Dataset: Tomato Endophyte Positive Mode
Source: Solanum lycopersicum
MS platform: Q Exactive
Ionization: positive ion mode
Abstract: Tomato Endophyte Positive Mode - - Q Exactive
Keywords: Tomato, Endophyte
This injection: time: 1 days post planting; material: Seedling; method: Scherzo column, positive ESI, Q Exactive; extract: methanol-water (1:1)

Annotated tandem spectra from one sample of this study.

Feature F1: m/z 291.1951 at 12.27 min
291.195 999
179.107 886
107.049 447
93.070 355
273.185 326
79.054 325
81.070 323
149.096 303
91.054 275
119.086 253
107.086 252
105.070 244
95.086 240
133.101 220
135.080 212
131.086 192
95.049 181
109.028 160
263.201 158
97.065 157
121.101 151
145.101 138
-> The ion is C18H27O3+. Estimated probability 1.00.
Assigned peaks: m/z 79.054 C6H7+ | m/z 81.070 C6H9+ | m/z 91.054 C7H7+ | m/z 93.070 C7H9+ | m/z 95.049 C6H7O+ | m/z 95.086 C7H11+ | m/z 97.065 C6H9O+ | m/z 105.070 C8H9+ | m/z 107.049 C7H7O+ | m/z 107.086 C8H11+ | m/z 109.028 C6H5O2+ | m/z 119.086 C9H11+ | m/z 121.101 C9H13+ | m/z 131.086 C10H11+ | m/z 133.101 C10H13+ | m/z 135.080 C9H11O+ | m/z 145.101 C11H13+ | m/z 149.096 C10H13O+ | m/z 179.107 C11H15O2+ | m/z 263.201 C17H27O2+ | m/z 273.185 C18H25O2+ | m/z 291.195 C18H27O3+ (precursor)

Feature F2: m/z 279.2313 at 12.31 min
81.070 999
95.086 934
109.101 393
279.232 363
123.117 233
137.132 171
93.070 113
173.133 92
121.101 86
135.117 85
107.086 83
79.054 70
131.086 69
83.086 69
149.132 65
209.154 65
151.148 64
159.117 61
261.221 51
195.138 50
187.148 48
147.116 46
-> C18H30O2, seen as [M+H]+: FA 18:3. Belongs to fatty acid.
Assigned peaks: m/z 79.054 C6H7+ | m/z 81.070 C6H9+ | m/z 83.086 C6H11+ | m/z 93.070 C7H9+ | m/z 95.086 C7H11+ | m/z 107.086 C8H11+ | m/z 109.101 C8H13+ | m/z 121.101 C9H13+ | m/z 123.117 C9H15+ | m/z 131.086 C10H11+ | m/z 135.117 C10H15+ | m/z 137.132 C10H17+ | m/z 147.116 C11H15+ | m/z 149.132 C11H17+ | m/z 151.148 C11H19+ | m/z 195.138 C12H19O2+ | m/z 209.154 C13H21O2+ | m/z 261.221 C18H29O+ | m/z 279.232 C18H31O2+ (precursor)

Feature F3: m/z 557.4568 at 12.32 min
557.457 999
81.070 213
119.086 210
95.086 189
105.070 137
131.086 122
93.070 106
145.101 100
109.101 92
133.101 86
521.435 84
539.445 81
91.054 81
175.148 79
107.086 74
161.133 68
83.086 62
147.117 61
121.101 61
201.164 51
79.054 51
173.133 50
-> Best ion formula, uncertain: C36H61O4+. Estimated probability 0.70.
Assigned peaks: m/z 79.054 C6H7+ | m/z 81.070 C6H9+ | m/z 83.086 C6H11+ | m/z 91.054 C7H7+ | m/z 93.070 C7H9+ | m/z 95.086 C7H11+ | m/z 105.070 C8H9+ | m/z 107.086 C8H11+ | m/z 109.101 C8H13+ | m/z 119.086 C9H11+ | m/z 121.101 C9H13+ | m/z 131.086 C10H11+ | m/z 133.101 C10H13+ | m/z 145.101 C11H13+ | m/z 147.117 C11H15+ | m/z 161.133 C12H17+ | m/z 173.133 C13H17+ | m/z 175.148 C13H19+ | m/z 201.164 C15H21+ | m/z 521.435 C36H57O2+ | m/z 539.445 C36H59O3+ | m/z 557.457 C36H61O4+ (precursor)

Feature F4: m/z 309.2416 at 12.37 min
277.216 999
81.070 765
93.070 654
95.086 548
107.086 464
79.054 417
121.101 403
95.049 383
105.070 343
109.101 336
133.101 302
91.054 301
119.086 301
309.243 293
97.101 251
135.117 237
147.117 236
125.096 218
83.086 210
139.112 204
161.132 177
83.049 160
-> The ion is C19H33O3+. Estimated probability 1.00.
Assigned peaks: m/z 79.054 C6H7+ | m/z 81.070 C6H9+ | m/z 83.049 C5H7O+ | m/z 83.086 C6H11+ | m/z 91.054 C7H7+ | m/z 93.070 C7H9+ | m/z 95.049 C6H7O+ | m/z 95.086 C7H11+ | m/z 97.101 C7H13+ | m/z 105.070 C8H9+ | m/z 107.086 C8H11+ | m/z 109.101 C8H13+ | m/z 119.086 C9H11+ | m/z 121.101 C9H13+ | m/z 125.096 C8H13O+ | m/z 133.101 C10H13+ | m/z 135.117 C10H15+ | m/z 139.112 C9H15O+ | m/z 147.117 C11H15+ | m/z 161.132 C12H17+ | m/z 277.216 C18H29O2+ | m/z 309.243 C19H33O3+ (precursor)

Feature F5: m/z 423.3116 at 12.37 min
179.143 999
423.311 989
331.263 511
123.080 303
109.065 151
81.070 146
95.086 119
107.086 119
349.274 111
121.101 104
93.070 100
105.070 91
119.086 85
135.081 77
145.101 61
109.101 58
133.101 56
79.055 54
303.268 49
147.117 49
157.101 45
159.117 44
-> The ion is C25H43O5+. Estimated probability 0.97.
Assigned peaks: m/z 79.055 C6H7+ | m/z 81.070 C6H9+ | m/z 93.070 C7H9+ | m/z 95.086 C7H11+ | m/z 105.070 C8H9+ | m/z 107.086 C8H11+ | m/z 109.065 C7H9O+ | m/z 109.101 C8H13+ | m/z 119.086 C9H11+ | m/z 121.101 C9H13+ | m/z 123.080 C8H11O+ | m/z 133.101 C10H13+ | m/z 135.081 C9H11O+ | m/z 145.101 C11H13+ | m/z 147.117 C11H15+ | m/z 157.101 C12H13+ | m/z 159.117 C12H15+ | m/z 179.143 C12H19O+ | m/z 303.268 C21H35O+ | m/z 331.263 C22H35O2+ | m/z 349.274 C22H37O3+ | m/z 423.311 C25H43O5+ (precursor)

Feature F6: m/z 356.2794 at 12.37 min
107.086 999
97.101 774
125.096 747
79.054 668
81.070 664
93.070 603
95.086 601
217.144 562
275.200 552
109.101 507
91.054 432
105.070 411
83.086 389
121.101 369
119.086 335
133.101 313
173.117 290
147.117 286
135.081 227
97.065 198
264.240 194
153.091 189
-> The ion is C20H38NO4+. Estimated probability 0.91.
Assigned peaks: m/z 79.054 C6H7+ | m/z 81.070 C6H9+ | m/z 83.086 C6H11+ | m/z 91.054 C7H7+ | m/z 93.070 C7H9+ | m/z 95.086 C7H11+ | m/z 97.065 C6H9O+ | m/z 97.101 C7H13+ | m/z 105.070 C8H9+ | m/z 107.086 C8H11+ | m/z 109.101 C8H13+ | m/z 119.086 C9H11+ | m/z 121.101 C9H13+ | m/z 125.096 C8H13O+ | m/z 133.101 C10H13+ | m/z 135.081 C9H11O+ | m/z 147.117 C11H15+ | m/z 153.091 C9H13O2+ | m/z 173.117 C9H17O3+ | m/z 217.144 C11H21O4+ | m/z 275.200 C18H27O2+

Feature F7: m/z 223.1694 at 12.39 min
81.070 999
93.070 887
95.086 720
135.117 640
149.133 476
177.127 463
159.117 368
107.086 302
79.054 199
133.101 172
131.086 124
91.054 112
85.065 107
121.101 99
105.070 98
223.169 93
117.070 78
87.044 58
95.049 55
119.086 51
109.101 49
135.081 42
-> The ion is C14H23O2+. Estimated probability 1.00.
Assigned peaks: m/z 79.054 C6H7+ | m/z 81.070 C6H9+ | m/z 85.065 C5H9O+ | m/z 87.044 C4H7O2+ | m/z 91.054 C7H7+ | m/z 93.070 C7H9+ | m/z 95.049 C6H7O+ | m/z 95.086 C7H11+ | m/z 105.070 C8H9+ | m/z 107.086 C8H11+ | m/z 109.101 C8H13+ | m/z 117.070 C9H9+ | m/z 119.086 C9H11+ | m/z 121.101 C9H13+ | m/z 133.101 C10H13+ | m/z 135.081 C9H11O+ | m/z 135.117 C10H15+ | m/z 149.133 C11H17+ | m/z 159.117 C12H15+ | m/z 177.127 C12H17O+ | m/z 223.169 C14H23O2+ (precursor)

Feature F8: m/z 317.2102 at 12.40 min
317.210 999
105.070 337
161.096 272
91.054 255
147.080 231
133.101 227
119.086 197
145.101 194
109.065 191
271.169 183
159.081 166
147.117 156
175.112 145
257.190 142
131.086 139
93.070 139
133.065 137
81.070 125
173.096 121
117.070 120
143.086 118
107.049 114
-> The ion is C20H29O3+. Estimated probability 0.98.
Assigned peaks: m/z 81.070 C6H9+ | m/z 91.054 C7H7+ | m/z 93.070 C7H9+ | m/z 105.070 C8H9+ | m/z 107.049 C7H7O+ | m/z 109.065 C7H9O+ | m/z 117.070 C9H9+ | m/z 119.086 C9H11+ | m/z 131.086 C10H11+ | m/z 133.065 C9H9O+ | m/z 133.101 C10H13+ | m/z 143.086 C11H11+ | m/z 145.101 C11H13+ | m/z 147.080 C10H11O+ | m/z 147.117 C11H15+ | m/z 159.081 C11H11O+ | m/z 161.096 C11H13O+ | m/z 173.096 C12H13O+ | m/z 175.112 C12H15O+ | m/z 257.190 C18H25O+ | m/z 271.169 C18H23O2+ | m/z 317.210 C20H29O3+ (precursor)

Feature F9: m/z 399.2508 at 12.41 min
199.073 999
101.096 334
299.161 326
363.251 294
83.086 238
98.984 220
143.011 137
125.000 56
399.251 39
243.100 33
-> C18H39O7P, [M+H]+: Tri(butoxyethyl)phosphate or an isomer (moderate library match). CCCCOCCOP(=O)(OCCOCCCC)OCCOCCCC.
Assigned peaks: m/z 83.086 C6H11+ | m/z 98.984 H4O4P+ | m/z 101.096 C6H13O+ | m/z 125.000 C2H6O4P+ | m/z 143.011 C2H8O5P+ | m/z 199.073 C6H16O5P+ | m/z 243.100 C8H20O6P+ | m/z 299.161 C12H28O6P+ | m/z 399.251 C18H40O7P+ (precursor)

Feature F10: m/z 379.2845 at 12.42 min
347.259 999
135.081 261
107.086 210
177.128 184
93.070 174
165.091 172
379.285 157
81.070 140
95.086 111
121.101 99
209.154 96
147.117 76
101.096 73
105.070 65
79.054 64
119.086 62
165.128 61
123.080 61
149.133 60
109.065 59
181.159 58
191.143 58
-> The ion is C23H39O4+. Estimated probability 0.99.
Assigned peaks: m/z 79.054 C6H7+ | m/z 81.070 C6H9+ | m/z 93.070 C7H9+ | m/z 95.086 C7H11+ | m/z 101.096 C6H13O+ | m/z 105.070 C8H9+ | m/z 107.086 C8H11+ | m/z 109.065 C7H9O+ | m/z 119.086 C9H11+ | m/z 121.101 C9H13+ | m/z 123.080 C8H11O+ | m/z 135.081 C9H11O+ | m/z 147.117 C11H15+ | m/z 149.133 C11H17+ | m/z 165.091 C10H13O2+ | m/z 165.128 C11H17O+ | m/z 177.128 C12H17O+ | m/z 181.159 C12H21O+ | m/z 191.143 C13H19O+ | m/z 209.154 C13H21O2+ | m/z 347.259 C22H35O3+ | m/z 379.285 C23H39O4+ (precursor)

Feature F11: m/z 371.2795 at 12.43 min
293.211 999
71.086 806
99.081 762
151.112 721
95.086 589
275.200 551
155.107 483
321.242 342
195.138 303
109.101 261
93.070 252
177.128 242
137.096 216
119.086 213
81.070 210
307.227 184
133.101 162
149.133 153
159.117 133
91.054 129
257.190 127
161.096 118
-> Ion C21H39O5+, likely [M+H]+ of C21H38O5; structure open. Estimated probability 0.87.
Assigned peaks: m/z 71.086 C5H11+ | m/z 81.070 C6H9+ | m/z 91.054 C7H7+ | m/z 93.070 C7H9+ | m/z 95.086 C7H11+ | m/z 99.081 C6H11O+ | m/z 109.101 C8H13+ | m/z 119.086 C9H11+ | m/z 133.101 C10H13+ | m/z 137.096 C9H13O+ | m/z 149.133 C11H17+ | m/z 151.112 C10H15O+ | m/z 155.107 C9H15O2+ | m/z 159.117 C12H15+ | m/z 161.096 C11H13O+ | m/z 177.128 C12H17O+ | m/z 195.138 C12H19O2+ | m/z 257.190 C18H25O+ | m/z 275.200 C18H27O2+ | m/z 293.211 C18H29O3+ | m/z 307.227 C19H31O3+ | m/z 321.242 C20H33O3+

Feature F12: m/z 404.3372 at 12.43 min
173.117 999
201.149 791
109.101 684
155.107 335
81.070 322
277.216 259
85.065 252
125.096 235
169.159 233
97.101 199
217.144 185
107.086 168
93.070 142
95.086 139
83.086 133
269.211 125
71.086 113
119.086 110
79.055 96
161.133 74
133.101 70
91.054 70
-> Ion C22H46NO5+, likely [M+NH4]+ of C22H42O5; structure open. Estimated probability 0.90.
Assigned peaks: m/z 71.086 C5H11+ | m/z 79.055 C6H7+ | m/z 81.070 C6H9+ | m/z 83.086 C6H11+ | m/z 85.065 C5H9O+ | m/z 91.054 C7H7+ | m/z 93.070 C7H9+ | m/z 95.086 C7H11+ | m/z 97.101 C7H13+ | m/z 107.086 C8H11+ | m/z 109.101 C8H13+ | m/z 119.086 C9H11+ | m/z 125.096 C8H13O+ | m/z 133.101 C10H13+ | m/z 155.107 C9H15O2+ | m/z 161.133 C12H17+ | m/z 169.159 C11H21O+ | m/z 173.117 C9H17O3+ | m/z 201.149 C11H21O3+ | m/z 217.144 C11H21O4+

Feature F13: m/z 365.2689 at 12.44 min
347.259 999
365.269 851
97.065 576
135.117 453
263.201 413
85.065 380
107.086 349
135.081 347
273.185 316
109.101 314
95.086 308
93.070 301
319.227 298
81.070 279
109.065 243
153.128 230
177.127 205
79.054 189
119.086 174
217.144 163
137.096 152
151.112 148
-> The ion is C22H37O4+. Estimated probability 0.99.
Assigned peaks: m/z 79.054 C6H7+ | m/z 81.070 C6H9+ | m/z 85.065 C5H9O+ | m/z 93.070 C7H9+ | m/z 95.086 C7H11+ | m/z 97.065 C6H9O+ | m/z 107.086 C8H11+ | m/z 109.065 C7H9O+ | m/z 109.101 C8H13+ | m/z 119.086 C9H11+ | m/z 135.081 C9H11O+ | m/z 135.117 C10H15+ | m/z 137.096 C9H13O+ | m/z 151.112 C10H15O+ | m/z 153.128 C10H17O+ | m/z 177.127 C12H17O+ | m/z 217.144 C11H21O4+ | m/z 263.201 C17H27O2+ | m/z 319.227 C20H31O3+ | m/z 347.259 C22H35O3+ | m/z 365.269 C22H37O4+ (precursor)

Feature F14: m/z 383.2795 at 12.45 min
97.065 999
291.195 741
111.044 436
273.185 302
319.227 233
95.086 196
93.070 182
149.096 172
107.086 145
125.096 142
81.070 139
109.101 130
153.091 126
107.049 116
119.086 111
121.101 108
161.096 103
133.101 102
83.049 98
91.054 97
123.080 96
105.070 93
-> The ion is C22H39O5+. Estimated probability 0.98.
Assigned peaks: m/z 81.070 C6H9+ | m/z 83.049 C5H7O+ | m/z 91.054 C7H7+ | m/z 93.070 C7H9+ | m/z 95.086 C7H11+ | m/z 97.065 C6H9O+ | m/z 105.070 C8H9+ | m/z 107.049 C7H7O+ | m/z 107.086 C8H11+ | m/z 109.101 C8H13+ | m/z 111.044 C6H7O2+ | m/z 119.086 C9H11+ | m/z 121.101 C9H13+ | m/z 123.080 C8H11O+ | m/z 125.096 C8H13O+ | m/z 133.101 C10H13+ | m/z 149.096 C10H13O+ | m/z 153.091 C9H13O2+ | m/z 161.096 C11H13O+ | m/z 319.227 C20H31O3+

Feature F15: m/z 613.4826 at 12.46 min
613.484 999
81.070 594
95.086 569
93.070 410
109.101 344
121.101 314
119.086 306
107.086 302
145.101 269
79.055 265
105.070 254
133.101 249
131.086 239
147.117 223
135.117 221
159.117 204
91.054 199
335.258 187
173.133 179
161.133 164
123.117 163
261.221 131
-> The ion is C39H65O5+. Estimated probability 1.00.
Assigned peaks: m/z 79.055 C6H7+ | m/z 81.070 C6H9+ | m/z 91.054 C7H7+ | m/z 93.070 C7H9+ | m/z 95.086 C7H11+ | m/z 105.070 C8H9+ | m/z 107.086 C8H11+ | m/z 109.101 C8H13+ | m/z 119.086 C9H11+ | m/z 121.101 C9H13+ | m/z 123.117 C9H15+ | m/z 131.086 C10H11+ | m/z 133.101 C10H13+ | m/z 135.117 C10H15+ | m/z 145.101 C11H13+ | m/z 147.117 C11H15+ | m/z 159.117 C12H15+ | m/z 161.133 C12H17+ | m/z 173.133 C13H17+ | m/z 261.221 C18H29O+ | m/z 335.258 C21H35O3+ | m/z 613.484 C39H65O5+ (precursor)

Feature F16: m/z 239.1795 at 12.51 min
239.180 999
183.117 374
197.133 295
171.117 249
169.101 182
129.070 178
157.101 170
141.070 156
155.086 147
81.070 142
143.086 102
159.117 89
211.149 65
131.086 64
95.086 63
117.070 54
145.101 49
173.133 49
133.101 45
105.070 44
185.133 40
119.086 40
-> The ion is C18H23+. Estimated probability 0.98.
Assigned peaks: m/z 81.070 C6H9+ | m/z 95.086 C7H11+ | m/z 105.070 C8H9+ | m/z 117.070 C9H9+ | m/z 119.086 C9H11+ | m/z 129.070 C10H9+ | m/z 131.086 C10H11+ | m/z 133.101 C10H13+ | m/z 141.070 C11H9+ | m/z 143.086 C11H11+ | m/z 145.101 C11H13+ | m/z 155.086 C12H11+ | m/z 157.101 C12H13+ | m/z 159.117 C12H15+ | m/z 169.101 C13H13+ | m/z 171.117 C13H15+ | m/z 173.133 C13H17+ | m/z 183.117 C14H15+ | m/z 185.133 C14H17+ | m/z 197.133 C15H17+ | m/z 211.149 C16H19+ | m/z 239.180 C18H23+ (precursor)

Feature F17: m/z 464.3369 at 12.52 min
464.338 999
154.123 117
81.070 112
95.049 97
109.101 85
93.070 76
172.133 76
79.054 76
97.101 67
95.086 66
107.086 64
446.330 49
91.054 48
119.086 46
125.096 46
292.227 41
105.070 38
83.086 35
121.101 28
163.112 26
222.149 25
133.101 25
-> Best ion formula, uncertain: C27H46NO5+. Estimated probability 0.74.
Assigned peaks: m/z 79.054 C6H7+ | m/z 81.070 C6H9+ | m/z 83.086 C6H11+ | m/z 91.054 C7H7+ | m/z 93.070 C7H9+ | m/z 95.049 C6H7O+ | m/z 95.086 C7H11+ | m/z 97.101 C7H13+ | m/z 105.070 C8H9+ | m/z 107.086 C8H11+ | m/z 109.101 C8H13+ | m/z 119.086 C9H11+ | m/z 121.101 C9H13+ | m/z 125.096 C8H13O+ | m/z 133.101 C10H13+ | m/z 154.123 C9H16NO+ | m/z 163.112 C11H15O+ | m/z 172.133 C9H18NO2+ | m/z 222.149 C13H20NO2+ | m/z 292.227 C18H30NO2+ | m/z 464.338 C27H46NO5+ (precursor)

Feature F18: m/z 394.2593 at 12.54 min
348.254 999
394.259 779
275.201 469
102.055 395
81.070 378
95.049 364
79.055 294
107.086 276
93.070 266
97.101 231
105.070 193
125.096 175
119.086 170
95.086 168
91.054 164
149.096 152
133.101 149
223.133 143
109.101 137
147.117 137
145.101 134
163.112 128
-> Ion C22H36NO5+, likely [M+H]+ of C22H35NO5; structure open. Estimated probability 0.70.
Assigned peaks: m/z 79.055 C6H7+ | m/z 81.070 C6H9+ | m/z 91.054 C7H7+ | m/z 93.070 C7H9+ | m/z 95.049 C6H7O+ | m/z 95.086 C7H11+ | m/z 97.101 C7H13+ | m/z 102.055 C4H8NO2+ | m/z 105.070 C8H9+ | m/z 107.086 C8H11+ | m/z 109.101 C8H13+ | m/z 119.086 C9H11+ | m/z 125.096 C8H13O+ | m/z 133.101 C10H13+ | m/z 145.101 C11H13+ | m/z 147.117 C11H15+ | m/z 149.096 C10H13O+ | m/z 163.112 C11H15O+ | m/z 223.133 C13H19O3+ | m/z 275.201 C18H27O2+ | m/z 348.254 C21H34NO3+ | m/z 394.259 C22H36NO5+ (precursor)

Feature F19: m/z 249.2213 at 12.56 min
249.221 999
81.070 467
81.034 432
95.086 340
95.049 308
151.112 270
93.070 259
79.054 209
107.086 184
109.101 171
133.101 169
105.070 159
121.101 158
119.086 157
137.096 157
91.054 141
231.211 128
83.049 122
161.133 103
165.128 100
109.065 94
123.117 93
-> The ion is C17H29O+. Estimated probability 0.98.
Assigned peaks: m/z 79.054 C6H7+ | m/z 81.034 C5H5O+ | m/z 81.070 C6H9+ | m/z 83.049 C5H7O+ | m/z 91.054 C7H7+ | m/z 93.070 C7H9+ | m/z 95.049 C6H7O+ | m/z 95.086 C7H11+ | m/z 105.070 C8H9+ | m/z 107.086 C8H11+ | m/z 109.065 C7H9O+ | m/z 109.101 C8H13+ | m/z 119.086 C9H11+ | m/z 121.101 C9H13+ | m/z 123.117 C9H15+ | m/z 133.101 C10H13+ | m/z 137.096 C9H13O+ | m/z 151.112 C10H15O+ | m/z 161.133 C12H17+ | m/z 165.128 C11H17O+ | m/z 231.211 C17H27+ | m/z 249.221 C17H29O+ (precursor)

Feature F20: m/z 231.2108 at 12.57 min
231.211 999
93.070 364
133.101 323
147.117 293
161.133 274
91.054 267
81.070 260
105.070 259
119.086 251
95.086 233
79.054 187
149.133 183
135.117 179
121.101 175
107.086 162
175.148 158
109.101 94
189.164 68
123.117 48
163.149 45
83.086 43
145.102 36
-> The ion is C17H27+. Estimated probability 1.00.
Assigned peaks: m/z 79.054 C6H7+ | m/z 81.070 C6H9+ | m/z 83.086 C6H11+ | m/z 91.054 C7H7+ | m/z 93.070 C7H9+ | m/z 95.086 C7H11+ | m/z 105.070 C8H9+ | m/z 107.086 C8H11+ | m/z 109.101 C8H13+ | m/z 119.086 C9H11+ | m/z 121.101 C9H13+ | m/z 123.117 C9H15+ | m/z 133.101 C10H13+ | m/z 135.117 C10H15+ | m/z 145.102 C11H13+ | m/z 147.117 C11H15+ | m/z 149.133 C11H17+ | m/z 161.133 C12H17+ | m/z 163.149 C12H19+ | m/z 175.148 C13H19+ | m/z 189.164 C14H21+ | m/z 231.211 C17H27+ (precursor)

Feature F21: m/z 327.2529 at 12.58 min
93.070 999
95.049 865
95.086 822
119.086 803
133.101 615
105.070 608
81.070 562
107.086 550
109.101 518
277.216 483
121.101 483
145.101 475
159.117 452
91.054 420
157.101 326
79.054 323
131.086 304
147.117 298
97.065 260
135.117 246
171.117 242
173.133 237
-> Ion C19H35O4+, likely [M+H]+ of C19H34O4; structure open. Estimated probability 0.96.
Assigned peaks: m/z 79.054 C6H7+ | m/z 81.070 C6H9+ | m/z 91.054 C7H7+ | m/z 93.070 C7H9+ | m/z 95.049 C6H7O+ | m/z 95.086 C7H11+ | m/z 97.065 C6H9O+ | m/z 105.070 C8H9+ | m/z 107.086 C8H11+ | m/z 109.101 C8H13+ | m/z 119.086 C9H11+ | m/z 121.101 C9H13+ | m/z 131.086 C10H11+ | m/z 133.101 C10H13+ | m/z 135.117 C10H15+ | m/z 145.101 C11H13+ | m/z 147.117 C11H15+ | m/z 157.101 C12H13+ | m/z 159.117 C12H15+ | m/z 171.117 C13H15+ | m/z 173.133 C13H17+ | m/z 277.216 C18H29O2+

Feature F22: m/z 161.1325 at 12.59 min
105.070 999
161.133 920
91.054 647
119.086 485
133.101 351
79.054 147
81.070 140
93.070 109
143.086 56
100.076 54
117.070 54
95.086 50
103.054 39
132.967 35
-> The ion is C12H17+. Estimated probability 0.99.
Assigned peaks: m/z 79.054 C6H7+ | m/z 81.070 C6H9+ | m/z 91.054 C7H7+ | m/z 93.070 C7H9+ | m/z 95.086 C7H11+ | m/z 105.070 C8H9+ | m/z 117.070 C9H9+ | m/z 119.086 C9H11+ | m/z 133.101 C10H13+ | m/z 161.133 C12H17+ (precursor)

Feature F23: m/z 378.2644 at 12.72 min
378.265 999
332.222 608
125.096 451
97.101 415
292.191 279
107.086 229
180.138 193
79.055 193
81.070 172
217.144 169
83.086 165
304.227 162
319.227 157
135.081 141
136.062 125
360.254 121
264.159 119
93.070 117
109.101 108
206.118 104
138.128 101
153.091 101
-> The ion is C22H36NO4+. Estimated probability 0.99.
Assigned peaks: m/z 79.055 C6H7+ | m/z 81.070 C6H9+ | m/z 83.086 C6H11+ | m/z 93.070 C7H9+ | m/z 97.101 C7H13+ | m/z 107.086 C8H11+ | m/z 109.101 C8H13+ | m/z 125.096 C8H13O+ | m/z 135.081 C9H11O+ | m/z 138.128 C9H16N+ | m/z 153.091 C9H13O2+ | m/z 180.138 C11H18NO+ | m/z 206.118 C12H16NO2+ | m/z 217.144 C11H21O4+ | m/z 264.159 C15H22NO3+ | m/z 292.191 C17H26NO3+ | m/z 304.227 C19H30NO2+ | m/z 319.227 C20H31O3+ | m/z 332.222 C20H30NO3+ | m/z 360.254 C22H34NO3+ | m/z 378.265 C22H36NO4+ (precursor)

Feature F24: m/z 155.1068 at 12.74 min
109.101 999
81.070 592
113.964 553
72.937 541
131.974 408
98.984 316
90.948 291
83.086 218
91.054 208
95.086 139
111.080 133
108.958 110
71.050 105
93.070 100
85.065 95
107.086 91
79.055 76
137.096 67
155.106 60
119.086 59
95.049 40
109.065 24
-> Ion C9H15O2+, likely [M+H]+ of C9H14O2; structure open. Estimated probability 0.92.
Possible structures for C9H14O2 [M+H]+ (probability): 3-ethyl-2-ethylidenepentanedial, CC=C(C=O)C(CC)CC=O: 6% | 5,5-dimethyl-3-methylideneoxepan-2-one, C=C1CC(C)(C)CCOC1=O: 3% | 3-methylidene-4-propan-2-yloxan-2-one, C=C1C(=O)OCCC1C(C)C: 3% | none of these: 88%
Assigned peaks: m/z 71.050 C4H7O+ | m/z 79.055 C6H7+ | m/z 81.070 C6H9+ | m/z 83.086 C6H11+ | m/z 85.065 C5H9O+ | m/z 91.054 C7H7+ | m/z 93.070 C7H9+ | m/z 95.049 C6H7O+ | m/z 95.086 C7H11+ | m/z 107.086 C8H11+ | m/z 109.101 C8H13+ | m/z 111.080 C7H11O+ | m/z 119.086 C9H11+ | m/z 137.096 C9H13O+ | m/z 155.106 C9H15O2+ (precursor)

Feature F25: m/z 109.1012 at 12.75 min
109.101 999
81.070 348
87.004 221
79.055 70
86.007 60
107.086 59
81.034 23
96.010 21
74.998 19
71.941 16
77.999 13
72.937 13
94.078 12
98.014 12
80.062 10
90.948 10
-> The ion is C8H13+. Estimated probability 1.00.
Assigned peaks: m/z 79.055 C6H7+ | m/z 81.070 C6H9+ | m/z 109.101 C8H13+ (precursor)
